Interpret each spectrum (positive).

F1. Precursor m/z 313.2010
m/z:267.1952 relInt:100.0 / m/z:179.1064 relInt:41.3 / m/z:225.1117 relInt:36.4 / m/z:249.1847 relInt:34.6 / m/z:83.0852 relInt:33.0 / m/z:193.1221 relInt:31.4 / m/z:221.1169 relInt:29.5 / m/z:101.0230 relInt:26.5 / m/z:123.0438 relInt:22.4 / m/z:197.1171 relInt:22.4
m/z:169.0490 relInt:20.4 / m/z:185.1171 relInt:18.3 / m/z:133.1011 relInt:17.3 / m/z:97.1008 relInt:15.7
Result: Composition C17H29O5+; not identified further. (p = 0.99). RT = 15.8 min.
Peak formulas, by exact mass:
  83.0852 C6H11+
  97.1008 C7H13+
  101.0230 C4H5O3+
  123.0438 C7H7O2+
  133.1011 C10H13+
  169.0490 C8H9O4+
  179.1064 C11H15O2+
  185.1171 C10H17O3+
  193.1221 C12H17O2+
  197.1171 C11H17O3+
  225.1117 C12H17O4+ (C5H12O lost)
  249.1847 C16H25O2+ (CH2O2 + H2O lost)
  267.1952 C16H27O3+ (CH2O2 lost)

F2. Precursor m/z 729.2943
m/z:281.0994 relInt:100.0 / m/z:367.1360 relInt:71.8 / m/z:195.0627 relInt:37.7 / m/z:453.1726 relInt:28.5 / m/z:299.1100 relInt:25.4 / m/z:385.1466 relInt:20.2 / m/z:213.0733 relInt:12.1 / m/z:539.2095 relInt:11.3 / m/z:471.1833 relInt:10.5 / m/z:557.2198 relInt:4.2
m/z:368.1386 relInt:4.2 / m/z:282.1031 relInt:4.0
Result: Likely formula C32H50O17 ([M+Na]+, ion C32H50NaO17+). Class: Carboxylic acids and derivatives. (p = 1.00). RT = 15.9 min.
Peak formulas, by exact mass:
  195.0627 C8H12NaO4+
  213.0733 C8H14NaO5+
  281.0994 C12H18NaO6+
  299.1100 C12H20NaO7+
  367.1360 C16H24NaO8+
  385.1466 C16H26NaO9+
Possible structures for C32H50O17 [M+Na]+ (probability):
  0.23 CC(O)CC(=O)OC(C)CC(=O)OC(C)CC(=O)OC(C)CC(=O)OC(C)CC(=O)OC(C)CC(=O)OC(C)CC(=O)OC(C)CC(=O)O (in silico)
  0.77 not listed

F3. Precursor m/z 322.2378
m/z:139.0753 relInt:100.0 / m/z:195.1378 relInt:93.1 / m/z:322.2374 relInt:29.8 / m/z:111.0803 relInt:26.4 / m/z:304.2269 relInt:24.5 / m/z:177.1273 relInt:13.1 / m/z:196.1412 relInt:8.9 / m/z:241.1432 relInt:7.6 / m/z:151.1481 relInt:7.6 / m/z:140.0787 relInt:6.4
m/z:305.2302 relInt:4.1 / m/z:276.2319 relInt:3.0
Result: Likely formula C19H31NO3 ([M+H]+, ion C19H32NO3+). (p = 0.99). RT = 15.9 min.
Peak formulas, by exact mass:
  111.0803 C7H11O+
  139.0753 C8H11O2+
  151.1481 C11H19+
  177.1273 C12H17O+
  195.1378 C12H19O2+
  304.2269 C19H30NO2+ (H2O lost)
  322.2374 C19H32NO3+ precursor

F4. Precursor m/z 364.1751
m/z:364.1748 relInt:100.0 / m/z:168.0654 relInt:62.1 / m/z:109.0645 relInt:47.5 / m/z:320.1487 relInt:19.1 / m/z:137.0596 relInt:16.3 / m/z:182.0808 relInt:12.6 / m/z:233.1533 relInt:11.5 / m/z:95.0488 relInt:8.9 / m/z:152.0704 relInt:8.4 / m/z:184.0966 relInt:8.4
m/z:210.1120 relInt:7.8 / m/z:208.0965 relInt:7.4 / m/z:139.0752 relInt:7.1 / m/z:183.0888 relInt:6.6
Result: Composition C19H26NO6+; not identified further. (p = 0.94). RT = 16.1 min.
Peak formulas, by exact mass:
  95.0488 C6H7O+
  109.0645 C7H9O+
  137.0596 C8H9O2+
  139.0752 C8H11O2+
  152.0704 C8H10NO2+
  168.0654 C8H10NO3+
  182.0808 C9H12NO3+
  183.0888 C9H13NO3+•
  184.0966 C9H14NO3+
  208.0965 C11H14NO3+
  210.1120 C11H16NO3+
  233.1533 C15H21O2+
  320.1487 C17H22NO5+ (C2H4O lost)
  364.1748 C19H26NO6+ precursor

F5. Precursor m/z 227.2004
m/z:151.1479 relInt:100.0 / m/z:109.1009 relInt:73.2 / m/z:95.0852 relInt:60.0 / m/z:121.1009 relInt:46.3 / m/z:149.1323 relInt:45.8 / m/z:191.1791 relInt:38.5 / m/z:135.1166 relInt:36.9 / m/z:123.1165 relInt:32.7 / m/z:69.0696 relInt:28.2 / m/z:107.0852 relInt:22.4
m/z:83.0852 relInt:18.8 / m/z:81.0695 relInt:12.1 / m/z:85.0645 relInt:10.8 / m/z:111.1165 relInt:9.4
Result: Likely formula C14H26O2 ([M+H]+, ion C14H27O2+). (p = 0.95). RT = 16.1 min.
Peak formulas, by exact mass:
  69.0696 C5H9+
  81.0695 C6H9+
  83.0852 C6H11+
  85.0645 C5H9O+
  95.0852 C7H11+
  107.0852 C8H11+
  109.1009 C8H13+
  111.1165 C8H15+
  121.1009 C9H13+
  123.1165 C9H15+
  149.1323 C11H17+ (C3H10O2 lost)
  151.1479 C11H19+ (C3H8O2 lost)
  191.1791 C14H23+ (2 H2O lost)

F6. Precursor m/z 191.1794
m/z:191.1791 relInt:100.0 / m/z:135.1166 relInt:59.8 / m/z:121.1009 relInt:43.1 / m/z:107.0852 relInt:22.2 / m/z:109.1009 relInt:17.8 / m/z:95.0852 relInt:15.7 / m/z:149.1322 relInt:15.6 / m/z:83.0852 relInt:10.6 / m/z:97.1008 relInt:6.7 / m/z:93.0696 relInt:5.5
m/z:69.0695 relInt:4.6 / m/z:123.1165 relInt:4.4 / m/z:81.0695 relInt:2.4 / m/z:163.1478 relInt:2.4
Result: Composition C14H23+; not identified further. (p = 1.00) May be an in-source fragment of F5. RT = 16.2 min.
Peak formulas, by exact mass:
  69.0695 C5H9+
  81.0695 C6H9+
  83.0852 C6H11+
  93.0696 C7H9+ (C7H14 lost)
  95.0852 C7H11+ (C7H12 lost)
  97.1008 C7H13+ (C7H10 lost)
  107.0852 C8H11+ (C6H12 lost)
  109.1009 C8H13+ (C6H10 lost)
  121.1009 C9H13+ (C5H10 lost)
  123.1165 C9H15+ (C5H8 lost)
  135.1166 C10H15+ (C4H8 lost)
  149.1322 C11H17+ (C3H6 lost)
  191.1791 C14H23+ precursor

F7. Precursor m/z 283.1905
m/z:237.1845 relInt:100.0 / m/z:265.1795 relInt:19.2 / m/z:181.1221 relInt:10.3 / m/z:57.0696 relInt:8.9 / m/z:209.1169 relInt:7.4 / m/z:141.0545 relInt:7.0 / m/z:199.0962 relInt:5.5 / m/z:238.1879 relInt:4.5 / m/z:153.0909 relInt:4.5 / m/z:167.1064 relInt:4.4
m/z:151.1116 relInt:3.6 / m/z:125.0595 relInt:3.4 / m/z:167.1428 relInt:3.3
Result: Likely formula C16H26O4 ([M+H]+, ion C16H27O4+). (p = 0.99). RT = 16.2 min.
Peak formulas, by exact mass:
  57.0696 C4H9+
  141.0545 C7H9O3+
  153.0909 C9H13O2+
  167.1064 C10H15O2+
  181.1221 C11H17O2+
  199.0962 C10H15O4+ (C6H12 lost)
  209.1169 C12H17O3+ (C4H10O lost)
  237.1845 C15H25O2+ (CH2O2 lost)
  265.1795 C16H25O3+ (H2O lost)

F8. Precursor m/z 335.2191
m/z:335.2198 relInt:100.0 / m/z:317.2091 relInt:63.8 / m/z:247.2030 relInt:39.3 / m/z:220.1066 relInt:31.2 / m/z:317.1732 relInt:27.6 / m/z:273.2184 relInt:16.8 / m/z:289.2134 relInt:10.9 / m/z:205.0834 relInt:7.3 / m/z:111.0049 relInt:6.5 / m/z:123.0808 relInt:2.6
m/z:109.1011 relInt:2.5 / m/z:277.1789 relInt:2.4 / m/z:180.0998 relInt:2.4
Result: Likely formula C18H32O4 ([M+Na]+, ion C18H32NaO4+). (p = 0.93). RT = 16.3 min.
Peak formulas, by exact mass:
  111.0049 C3H4NaO3+
  123.0808 C8H11O+
  205.0834 C10H14NaO3+
  247.2030 C15H28NaO+ (C3H4O3 lost)
  273.2184 C17H30NaO+ (CH2O3 lost)
  289.2134 C17H30NaO2+ (CH2O2 lost)
  317.2091 C18H30NaO3+ (H2O lost)
  335.2198 C18H32NaO4+ precursor

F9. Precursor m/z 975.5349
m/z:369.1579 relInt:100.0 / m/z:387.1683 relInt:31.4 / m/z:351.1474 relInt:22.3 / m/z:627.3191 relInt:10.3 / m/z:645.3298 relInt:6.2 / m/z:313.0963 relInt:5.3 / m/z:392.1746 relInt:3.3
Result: No confident match or formula. RT = 16.5 min

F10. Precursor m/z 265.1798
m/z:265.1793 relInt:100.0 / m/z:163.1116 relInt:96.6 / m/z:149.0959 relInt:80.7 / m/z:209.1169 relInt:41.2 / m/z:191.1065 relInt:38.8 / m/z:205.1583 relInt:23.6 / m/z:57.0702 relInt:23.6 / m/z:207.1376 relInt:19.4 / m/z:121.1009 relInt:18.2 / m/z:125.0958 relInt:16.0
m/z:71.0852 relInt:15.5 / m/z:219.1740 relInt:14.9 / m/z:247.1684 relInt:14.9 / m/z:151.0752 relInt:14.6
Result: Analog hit: Dihydrojasmonic Acid | CCCCCC1C(=O)CCC1CC(=O)O | [M+H-H2O]+ | delta +70.0419 | +C4H6O. Ion formula C16H25O3+. Treat the relationship as a lead only. RT = 16.8 min.
Peak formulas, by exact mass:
  57.0702 C4H9+
  71.0852 C5H11+
  121.1009 C9H13+
  125.0958 C8H13O+
  149.0959 C10H13O+
  151.0752 C9H11O2+
  163.1116 C11H15O+
  191.1065 C12H15O2+ (C4H10O lost)
  205.1583 C14H21O+ (C2H4O2 lost)
  209.1169 C12H17O3+ (C4H8 lost)
  219.1740 C15H23O+ (CH2O2 lost)
  247.1684 C16H23O2+ (H2O lost)
  265.1793 C16H25O3+ precursor

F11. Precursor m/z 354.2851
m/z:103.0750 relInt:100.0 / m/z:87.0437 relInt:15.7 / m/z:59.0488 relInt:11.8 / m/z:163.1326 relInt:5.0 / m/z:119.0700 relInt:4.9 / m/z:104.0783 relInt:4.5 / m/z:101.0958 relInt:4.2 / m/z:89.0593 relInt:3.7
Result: Likely formula C17H36O6 ([M+NH4]+, ion C17H40NO6+). Class: Organooxygen compounds. (p = 0.94). RT = 16.8 min.
Peak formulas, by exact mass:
  59.0488 C3H7O+
  87.0437 C4H7O2+
  101.0958 C6H13O+
  103.0750 C5H11O2+
  119.0700 C5H11O3+
  163.1326 C8H19O3+
Possible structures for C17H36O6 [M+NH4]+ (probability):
  0.42 CCCCOCCOCCOCOCCOCCOCCCC
  0.58 not listed

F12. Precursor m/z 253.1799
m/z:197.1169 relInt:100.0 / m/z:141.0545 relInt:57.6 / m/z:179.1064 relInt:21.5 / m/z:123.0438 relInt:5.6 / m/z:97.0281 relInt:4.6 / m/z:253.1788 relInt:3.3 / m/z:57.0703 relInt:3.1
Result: Likely formula C15H24O3 ([M+H]+, ion C15H25O3+). (p = 0.95). RT = 16.9 min.
Peak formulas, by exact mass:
  97.0281 C5H5O2+
  123.0438 C7H7O2+
  141.0545 C7H9O3+
  179.1064 C11H15O2+ (C4H10O lost)
  197.1169 C11H17O3+ (C4H8 lost)
  253.1788 C15H25O3+ precursor
Possible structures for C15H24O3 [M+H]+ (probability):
  0.09 5,7-ditert-butyl-8-oxabicyclo[3.2.1]octane-3,6-dione, CC(C)(C)C1C(=O)C2(C(C)(C)C)CC(=O)CC1O2
  0.04 CC(C)(C)CC(=O)C=CC=CC(=O)OC(C)(C)C (in silico)
  0.87 not listed

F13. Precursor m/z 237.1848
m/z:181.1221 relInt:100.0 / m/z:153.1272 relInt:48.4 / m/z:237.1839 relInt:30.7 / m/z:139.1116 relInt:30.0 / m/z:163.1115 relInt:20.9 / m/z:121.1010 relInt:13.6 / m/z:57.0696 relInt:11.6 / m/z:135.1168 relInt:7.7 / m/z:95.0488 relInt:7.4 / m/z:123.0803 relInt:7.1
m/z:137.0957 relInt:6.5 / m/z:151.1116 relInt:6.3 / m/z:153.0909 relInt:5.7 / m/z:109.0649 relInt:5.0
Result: Composition C15H25O2+; not identified further. (p = 1.00). RT = 17.0 min.
Peak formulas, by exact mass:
  57.0696 C4H9+
  95.0488 C6H7O+
  109.0649 C7H9O+
  121.1010 C9H13+
  123.0803 C8H11O+
  135.1168 C10H15+
  137.0957 C9H13O+
  139.1116 C9H15O+ (C6H10O lost)
  151.1116 C10H15O+ (C5H10O lost)
  153.0909 C9H13O2+ (C6H12 lost)
  153.1272 C10H17O+ (C5H8O lost)
  163.1115 C11H15O+ (C4H10O lost)
  181.1221 C11H17O2+ (C4H8 lost)
  237.1839 C15H25O2+ precursor

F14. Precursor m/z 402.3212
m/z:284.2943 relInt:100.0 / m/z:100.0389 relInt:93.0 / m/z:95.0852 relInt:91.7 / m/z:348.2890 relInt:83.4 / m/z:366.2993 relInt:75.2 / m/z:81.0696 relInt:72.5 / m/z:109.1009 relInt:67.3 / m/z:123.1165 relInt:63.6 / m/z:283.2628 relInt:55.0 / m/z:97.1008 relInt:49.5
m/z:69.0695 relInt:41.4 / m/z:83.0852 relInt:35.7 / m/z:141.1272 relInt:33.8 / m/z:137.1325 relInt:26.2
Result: Best ion formula, uncertain: C22H44NO5+. (p = 0.81). RT = 17.2 min.
Peak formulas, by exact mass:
  69.0695 C5H9+
  81.0696 C6H9+
  83.0852 C6H11+
  95.0852 C7H11+
  97.1008 C7H13+
  100.0389 C4H6NO2+
  109.1009 C8H13+
  123.1165 C9H15+
  137.1325 C10H17+
  141.1272 C9H17O+
  283.2628 C18H35O2+
  284.2943 C18H38NO+
  348.2890 C22H38NO2+ (3 H2O lost)
  366.2993 C22H40NO3+ (2 H2O lost)

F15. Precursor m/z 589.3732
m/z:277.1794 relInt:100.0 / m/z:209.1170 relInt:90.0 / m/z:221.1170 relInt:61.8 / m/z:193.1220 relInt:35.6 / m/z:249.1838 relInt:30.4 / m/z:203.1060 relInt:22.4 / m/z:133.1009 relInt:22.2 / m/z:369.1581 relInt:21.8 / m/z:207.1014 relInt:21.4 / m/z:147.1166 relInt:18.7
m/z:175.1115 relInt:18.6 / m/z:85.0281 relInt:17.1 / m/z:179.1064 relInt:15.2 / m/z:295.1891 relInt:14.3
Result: Composition C34H53O8+; not identified further. (p = 0.95). RT = 17.3 min.
Peak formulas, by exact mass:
  85.0281 C4H5O2+
  133.1009 C10H13+
  147.1166 C11H15+
  175.1115 C12H15O+
  179.1064 C11H15O2+
  193.1220 C12H17O2+
  203.1060 C13H15O2+
  207.1014 C12H15O3+
  209.1170 C12H17O3+
  221.1170 C13H17O3+
  249.1838 C16H25O2+
  277.1794 C17H25O3+
  295.1891 C17H27O4+

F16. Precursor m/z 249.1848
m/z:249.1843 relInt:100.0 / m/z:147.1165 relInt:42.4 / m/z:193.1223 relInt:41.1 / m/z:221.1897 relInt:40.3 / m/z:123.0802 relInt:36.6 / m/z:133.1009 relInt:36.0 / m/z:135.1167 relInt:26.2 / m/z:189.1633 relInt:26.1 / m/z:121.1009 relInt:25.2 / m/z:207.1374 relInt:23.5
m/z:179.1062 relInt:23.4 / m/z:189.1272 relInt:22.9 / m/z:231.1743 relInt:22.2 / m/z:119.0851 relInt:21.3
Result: Composition C16H25O2+; not identified further. (p = 1.00) Possibly an in-source product of F15. RT = 17.3 min.
Peak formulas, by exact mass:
  119.0851 C9H11+
  121.1009 C9H13+
  123.0802 C8H11O+
  133.1009 C10H13+
  135.1167 C10H15+
  147.1165 C11H15+
  179.1062 C11H15O2+ (C5H10 lost)
  189.1272 C13H17O+ (C3H8O lost)
  189.1633 C14H21+ (C2H4O2 lost)
  193.1223 C12H17O2+ (C4H8 lost)
  207.1374 C13H19O2+ (C3H6 lost)
  221.1897 C15H25O+ (CO lost)
  231.1743 C16H23O+ (H2O lost)
  249.1843 C16H25O2+ precursor

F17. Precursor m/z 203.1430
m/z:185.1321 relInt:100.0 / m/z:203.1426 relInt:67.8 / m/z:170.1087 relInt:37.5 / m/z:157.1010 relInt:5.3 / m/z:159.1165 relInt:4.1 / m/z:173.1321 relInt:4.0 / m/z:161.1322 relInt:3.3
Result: Composition C14H19O+; not identified further. (p = 1.00). RT = 17.4 min.
Peak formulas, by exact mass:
  157.1010 C12H13+ (C2H6O lost)
  159.1165 C12H15+ (C2H4O lost)
  170.1087 C13H14+•
  173.1321 C13H17+ (CH2O lost)
  185.1321 C14H17+ (H2O lost)
  203.1426 C14H19O+ precursor

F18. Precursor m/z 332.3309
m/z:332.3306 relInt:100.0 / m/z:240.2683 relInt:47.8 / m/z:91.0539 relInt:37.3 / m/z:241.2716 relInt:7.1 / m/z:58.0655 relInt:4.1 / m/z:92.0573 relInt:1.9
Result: Benzyl-dimethyl-tetradecylammonium, CCCCCCCCCCCCCC[N+](C)(C)Cc1ccccc1 or a close isomer (C23H42N, [M]+). Class: Benzene and substituted derivatives. (p = 0.97). RT = 17.4 min.
Peak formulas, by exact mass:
  58.0655 C3H8N+
  91.0539 C7H7+
  240.2683 C16H34N+ (C7H8 lost)
  332.3306 C23H42N+ precursor
Possible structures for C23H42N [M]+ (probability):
  0.97 Benzyl-dimethyl-tetradecylammonium, CCCCCCCCCCCCCC[N+](C)(C)Cc1ccccc1
  0.03 not listed

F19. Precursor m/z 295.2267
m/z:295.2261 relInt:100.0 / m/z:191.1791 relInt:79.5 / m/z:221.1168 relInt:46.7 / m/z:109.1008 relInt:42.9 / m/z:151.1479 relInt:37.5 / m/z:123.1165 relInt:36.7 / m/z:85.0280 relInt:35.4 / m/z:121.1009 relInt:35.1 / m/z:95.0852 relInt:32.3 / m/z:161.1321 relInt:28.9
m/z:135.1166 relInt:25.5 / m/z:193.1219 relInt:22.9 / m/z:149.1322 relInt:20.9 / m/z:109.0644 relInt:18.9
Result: Composition C18H31O3+; not identified further. (p = 1.00). RT = 17.5 min.
Peak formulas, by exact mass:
  85.0280 C4H5O2+
  95.0852 C7H11+
  109.0644 C7H9O+
  109.1008 C8H13+
  121.1009 C9H13+
  123.1165 C9H15+
  135.1166 C10H15+
  149.1322 C11H17+
  151.1479 C11H19+
  161.1321 C12H17+
  191.1791 C14H23+
  193.1219 C12H17O2+
  295.2261 C18H31O3+ precursor

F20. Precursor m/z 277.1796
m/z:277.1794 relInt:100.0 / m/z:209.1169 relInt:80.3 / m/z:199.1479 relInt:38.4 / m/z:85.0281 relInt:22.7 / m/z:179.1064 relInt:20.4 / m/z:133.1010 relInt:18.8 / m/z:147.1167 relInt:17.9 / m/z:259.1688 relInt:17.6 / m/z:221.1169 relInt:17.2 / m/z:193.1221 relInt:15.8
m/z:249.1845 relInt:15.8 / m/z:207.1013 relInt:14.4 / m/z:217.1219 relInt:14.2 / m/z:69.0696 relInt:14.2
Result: Composition C17H25O3+; not identified further. (p = 1.00). RT = 17.5 min.
Peak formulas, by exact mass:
  69.0696 C5H9+
  85.0281 C4H5O2+
  133.1010 C10H13+
  147.1167 C11H15+
  179.1064 C11H15O2+ (C6H10O lost)
  193.1221 C12H17O2+ (C5H8O lost)
  199.1479 C15H19+ (C2H6O3 lost)
  207.1013 C12H15O3+ (C5H10 lost)
  209.1169 C12H17O3+ (C5H8 lost)
  217.1219 C14H17O2+ (C3H8O lost)
  221.1169 C13H17O3+ (C4H8 lost)
  249.1845 C16H25O2+ (CO lost)
  259.1688 C17H23O2+ (H2O lost)
  277.1794 C17H25O3+ precursor

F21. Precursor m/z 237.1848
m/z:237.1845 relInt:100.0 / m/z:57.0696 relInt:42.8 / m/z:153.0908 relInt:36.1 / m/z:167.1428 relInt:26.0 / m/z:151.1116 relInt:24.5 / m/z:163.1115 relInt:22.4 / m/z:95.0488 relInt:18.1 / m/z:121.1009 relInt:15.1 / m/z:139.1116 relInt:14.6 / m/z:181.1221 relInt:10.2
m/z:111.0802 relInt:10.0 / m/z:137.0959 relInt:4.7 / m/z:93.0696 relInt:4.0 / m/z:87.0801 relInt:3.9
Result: Composition C15H25O2+; not identified further. (p = 1.00). RT = 17.6 min.
Peak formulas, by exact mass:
  57.0696 C4H9+
  87.0801 C5H11O+
  93.0696 C7H9+
  95.0488 C6H7O+
  111.0802 C7H11O+
  121.1009 C9H13+
  137.0959 C9H13O+
  139.1116 C9H15O+ (C6H10O lost)
  151.1116 C10H15O+ (C5H10O lost)
  153.0908 C9H13O2+ (C6H12 lost)
  163.1115 C11H15O+ (C4H10O lost)
  167.1428 C11H19O+ (C4H6O lost)
  181.1221 C11H17O2+ (C4H8 lost)
  237.1845 C15H25O2+ precursor

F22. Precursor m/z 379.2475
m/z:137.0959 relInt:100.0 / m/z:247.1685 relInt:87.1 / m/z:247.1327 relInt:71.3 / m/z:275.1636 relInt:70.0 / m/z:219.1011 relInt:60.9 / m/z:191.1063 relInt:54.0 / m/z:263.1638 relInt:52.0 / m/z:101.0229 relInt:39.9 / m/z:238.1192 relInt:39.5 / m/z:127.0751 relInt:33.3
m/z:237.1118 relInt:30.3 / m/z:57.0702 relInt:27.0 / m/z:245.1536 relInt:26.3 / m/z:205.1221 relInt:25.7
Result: Composition C22H35O5+; not identified further. (p = 0.97). RT = 17.7 min.
Peak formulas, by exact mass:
  57.0702 C4H9+
  101.0229 C4H5O3+
  127.0751 C7H11O2+
  137.0959 C9H13O+
  191.1063 C12H15O2+
  205.1221 C13H17O2+
  219.1011 C13H15O3+
  237.1118 C13H17O4+
  238.1192 C13H18O4+•
  245.1536 C16H21O2+
  247.1327 C15H19O3+
  247.1685 C16H23O2+
  263.1638 C16H23O3+
  275.1636 C17H23O3+

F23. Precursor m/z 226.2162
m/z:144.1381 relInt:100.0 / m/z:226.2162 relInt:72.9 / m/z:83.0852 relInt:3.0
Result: Likely formula C14H27NO ([M+H]+, ion C14H28NO+). (p = 0.99). RT = 17.7 min.
Peak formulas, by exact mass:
  144.1381 C8H18NO+ (C6H10 lost)
  226.2162 C14H28NO+ precursor
Possible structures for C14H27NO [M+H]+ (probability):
  0.43 N-cyclohexyloctanamide, CCCCCCCC(=O)NC1CCCCC1
  0.57 not listed

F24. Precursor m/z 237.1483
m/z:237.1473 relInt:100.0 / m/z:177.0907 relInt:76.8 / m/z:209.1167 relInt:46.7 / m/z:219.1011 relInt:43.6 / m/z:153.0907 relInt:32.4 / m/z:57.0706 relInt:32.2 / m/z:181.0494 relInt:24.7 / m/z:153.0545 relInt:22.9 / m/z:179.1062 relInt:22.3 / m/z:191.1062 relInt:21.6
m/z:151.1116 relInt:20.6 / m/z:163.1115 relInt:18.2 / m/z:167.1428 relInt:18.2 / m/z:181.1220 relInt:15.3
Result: Composition C14H21O3+; not identified further. (p = 0.98). RT = 17.7 min.
Peak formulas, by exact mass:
  57.0706 C4H9+
  151.1116 C10H15O+ (C4H6O2 lost)
  153.0545 C8H9O3+ (C6H12 lost)
  153.0907 C9H13O2+ (C5H8O lost)
  163.1115 C11H15O+ (C3H6O2 lost)
  167.1428 C11H19O+ (C3H2O2 lost)
  177.0907 C11H13O2+ (C3H8O lost)
  179.1062 C11H15O2+ (C3H6O lost)
  181.1220 C11H17O2+ (C3H4O lost)
  191.1062 C12H15O2+ (C2H6O lost)
  209.1167 C12H17O3+ (C2H4 lost)
  237.1473 C14H21O3+ precursor

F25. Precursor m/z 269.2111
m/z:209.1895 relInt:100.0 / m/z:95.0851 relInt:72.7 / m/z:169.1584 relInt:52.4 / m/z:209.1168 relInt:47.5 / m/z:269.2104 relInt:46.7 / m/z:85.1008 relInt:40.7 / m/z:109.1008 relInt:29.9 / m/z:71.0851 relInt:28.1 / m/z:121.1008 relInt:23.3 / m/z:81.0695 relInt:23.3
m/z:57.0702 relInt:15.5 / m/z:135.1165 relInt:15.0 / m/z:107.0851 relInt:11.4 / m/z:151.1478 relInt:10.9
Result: Composition C16H29O3+; not identified further. (p = 1.00). RT = 17.8 min.
Peak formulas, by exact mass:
  57.0702 C4H9+
  71.0851 C5H11+
  81.0695 C6H9+
  85.1008 C6H13+
  95.0851 C7H11+
  107.0851 C8H11+
  109.1008 C8H13+
  121.1008 C9H13+
  135.1165 C10H15+
  151.1478 C11H19+
  169.1584 C11H21O+
  209.1895 C14H25O+ (C2H4O2 lost)
  269.2104 C16H29O3+ precursor

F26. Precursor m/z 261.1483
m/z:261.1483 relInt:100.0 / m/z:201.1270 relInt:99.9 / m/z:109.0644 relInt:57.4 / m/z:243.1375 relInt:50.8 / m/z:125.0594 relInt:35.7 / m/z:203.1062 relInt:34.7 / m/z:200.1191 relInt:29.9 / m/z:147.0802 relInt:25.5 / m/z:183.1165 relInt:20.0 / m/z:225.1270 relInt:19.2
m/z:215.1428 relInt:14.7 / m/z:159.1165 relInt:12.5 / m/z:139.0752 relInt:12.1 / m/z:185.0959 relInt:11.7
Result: Composition C16H21O3+; not identified further. (p = 0.99). RT = 17.8 min.
Peak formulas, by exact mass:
  109.0644 C7H9O+
  125.0594 C7H9O2+
  139.0752 C8H11O2+
  147.0802 C10H11O+
  159.1165 C12H15+
  183.1165 C14H15+ (C2H6O3 lost)
  185.0959 C13H13O+ (C3H8O2 lost)
  200.1191 C14H16O+•
  201.1270 C14H17O+ (C2H4O2 lost)
  203.1062 C13H15O2+ (C3H6O lost)
  215.1428 C15H19O+ (CH2O2 lost)
  225.1270 C16H17O+ (2 H2O lost)
  243.1375 C16H19O2+ (H2O lost)
  261.1483 C16H21O3+ precursor

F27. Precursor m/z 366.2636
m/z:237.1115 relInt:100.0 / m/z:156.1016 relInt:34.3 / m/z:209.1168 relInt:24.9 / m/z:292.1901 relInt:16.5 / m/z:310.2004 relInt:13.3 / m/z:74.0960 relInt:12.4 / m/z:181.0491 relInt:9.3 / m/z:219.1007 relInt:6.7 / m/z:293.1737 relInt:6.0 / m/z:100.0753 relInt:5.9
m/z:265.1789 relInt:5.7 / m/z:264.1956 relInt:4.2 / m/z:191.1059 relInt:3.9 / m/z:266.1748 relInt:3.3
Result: Likely formula C21H35NO4 ([M+H]+, ion C21H36NO4+). (p = 0.82). RT = 17.9 min.
Peak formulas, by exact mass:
  74.0960 C4H12N+
  100.0753 C5H10NO+
  156.1016 C8H14NO2+
  181.0491 C9H9O4+
  209.1168 C12H17O3+
  237.1115 C13H17O4+
  264.1956 C16H26NO2+
  265.1789 C16H25O3+
  292.1901 C17H26NO3+ (C4H10O lost)
  293.1737 C17H25O4+ (C4H11N lost)
  310.2004 C17H28NO4+ (C4H8 lost)

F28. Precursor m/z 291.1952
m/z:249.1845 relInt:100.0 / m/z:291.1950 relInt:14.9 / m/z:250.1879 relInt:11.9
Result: Composition C18H27O3+; not identified further. (p = 0.99). RT = 17.9 min.
Peak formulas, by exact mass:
  249.1845 C16H25O2+ (C2H2O lost)
  291.1950 C18H27O3+ precursor

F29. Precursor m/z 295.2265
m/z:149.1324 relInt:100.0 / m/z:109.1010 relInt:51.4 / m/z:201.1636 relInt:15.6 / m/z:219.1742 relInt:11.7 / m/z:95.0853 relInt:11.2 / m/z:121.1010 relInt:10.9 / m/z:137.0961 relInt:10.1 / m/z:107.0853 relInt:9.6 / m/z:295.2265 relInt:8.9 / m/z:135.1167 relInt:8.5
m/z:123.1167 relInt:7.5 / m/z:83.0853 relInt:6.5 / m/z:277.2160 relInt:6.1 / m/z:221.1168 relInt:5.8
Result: Composition C18H31O3+; not identified further. (p = 0.99). RT = 17.9 min.
Peak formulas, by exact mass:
  83.0853 C6H11+
  95.0853 C7H11+
  107.0853 C8H11+
  109.1010 C8H13+
  121.1010 C9H13+
  123.1167 C9H15+
  135.1167 C10H15+
  137.0961 C9H13O+
  149.1324 C11H17+
  201.1636 C15H21+ (C3H10O3 lost)
  219.1742 C15H23O+ (C3H8O2 lost)
  277.2160 C18H29O2+ (H2O lost)
  295.2265 C18H31O3+ precursor

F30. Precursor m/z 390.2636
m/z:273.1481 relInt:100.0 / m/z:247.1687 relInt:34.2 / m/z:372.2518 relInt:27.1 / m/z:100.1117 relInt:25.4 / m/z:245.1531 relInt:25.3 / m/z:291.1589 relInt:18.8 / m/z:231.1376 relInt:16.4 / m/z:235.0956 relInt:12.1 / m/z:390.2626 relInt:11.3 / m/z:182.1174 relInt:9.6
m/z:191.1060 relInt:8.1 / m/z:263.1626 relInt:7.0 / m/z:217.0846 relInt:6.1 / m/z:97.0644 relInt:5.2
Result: Likely formula C23H35NO4 ([M+H]+, ion C23H36NO4+). (p = 0.84). RT = 18.0 min.
Peak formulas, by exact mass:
  97.0644 C6H9O+
  100.1117 C6H14N+
  182.1174 C10H16NO2+
  191.1060 C12H15O2+
  217.0846 C13H13O3+
  231.1376 C15H19O2+
  235.0956 C13H15O4+
  245.1531 C16H21O2+
  247.1687 C16H23O2+
  263.1626 C16H23O3+
  273.1481 C17H21O3+
  291.1589 C17H23O4+ (C6H13N lost)
  372.2518 C23H34NO3+ (H2O lost)
  390.2626 C23H36NO4+ precursor

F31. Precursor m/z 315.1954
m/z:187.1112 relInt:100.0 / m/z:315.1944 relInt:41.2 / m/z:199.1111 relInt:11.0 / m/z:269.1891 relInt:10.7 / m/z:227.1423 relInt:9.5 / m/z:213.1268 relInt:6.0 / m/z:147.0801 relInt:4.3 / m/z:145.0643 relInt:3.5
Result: C20H26O3, seen as [M+H]+. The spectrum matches 1,4a-dimethyl-9-oxo-7-propan-2-yl-3,4,10,10a-tetrahydro-2H-phenanthrene-1-carboxylic acid, c1(C(C)C)ccc2c(c1)C(=O)CC1C(C)(C(=O)O)CCCC21C (MSI level 2). RT = 18.0 min.
Peak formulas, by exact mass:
  145.0643 C10H9O+
  147.0801 C10H11O+
  187.1112 C13H15O+
  199.1111 C14H15O+
  213.1268 C15H17O+
  227.1423 C16H19O+ (C4H8O2 lost)
  269.1891 C19H25O+ (CH2O2 lost)
  315.1944 C20H27O3+ precursor

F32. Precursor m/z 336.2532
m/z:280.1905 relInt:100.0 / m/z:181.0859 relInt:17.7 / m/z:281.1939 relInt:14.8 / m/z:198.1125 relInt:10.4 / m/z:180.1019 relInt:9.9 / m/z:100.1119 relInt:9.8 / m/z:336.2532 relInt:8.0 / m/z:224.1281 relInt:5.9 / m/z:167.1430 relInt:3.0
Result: Likely formula C20H33NO3 ([M+H]+, ion C20H34NO3+). (p = 0.97). RT = 18.2 min.
Peak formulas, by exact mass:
  100.1119 C6H14N+
  180.1019 C10H14NO2+
  181.0859 C10H13O3+
  198.1125 C10H16NO3+
  224.1281 C12H18NO3+
  280.1905 C16H26NO3+ (C4H8 lost)
  336.2532 C20H34NO3+ precursor

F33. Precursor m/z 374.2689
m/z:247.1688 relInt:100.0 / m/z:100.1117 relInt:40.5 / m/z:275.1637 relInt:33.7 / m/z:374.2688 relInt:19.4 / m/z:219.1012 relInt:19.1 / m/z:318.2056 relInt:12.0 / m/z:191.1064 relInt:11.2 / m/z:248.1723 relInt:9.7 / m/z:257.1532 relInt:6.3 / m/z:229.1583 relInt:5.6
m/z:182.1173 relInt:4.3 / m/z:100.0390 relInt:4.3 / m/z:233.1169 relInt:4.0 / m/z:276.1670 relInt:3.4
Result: Likely formula C23H35NO3 ([M+H]+, ion C23H36NO3+). (p = 0.88). RT = 18.2 min.
Peak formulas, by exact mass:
  100.0390 C4H6NO2+
  100.1117 C6H14N+
  182.1173 C10H16NO2+
  191.1064 C12H15O2+
  219.1012 C13H15O3+
  229.1583 C16H21O+
  247.1688 C16H23O2+
  257.1532 C17H21O2+
  275.1637 C17H23O3+ (C6H13N lost)
  318.2056 C19H28NO3+ (C4H8 lost)
  374.2688 C23H36NO3+ precursor

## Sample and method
Acquired on: LTQ Orbitrap Elite
This injection: run type: blank
Study: Non-targted LC-MS/MS of Ostreopsis exometabolome from culture PPL extracts and PLTX standard
Repository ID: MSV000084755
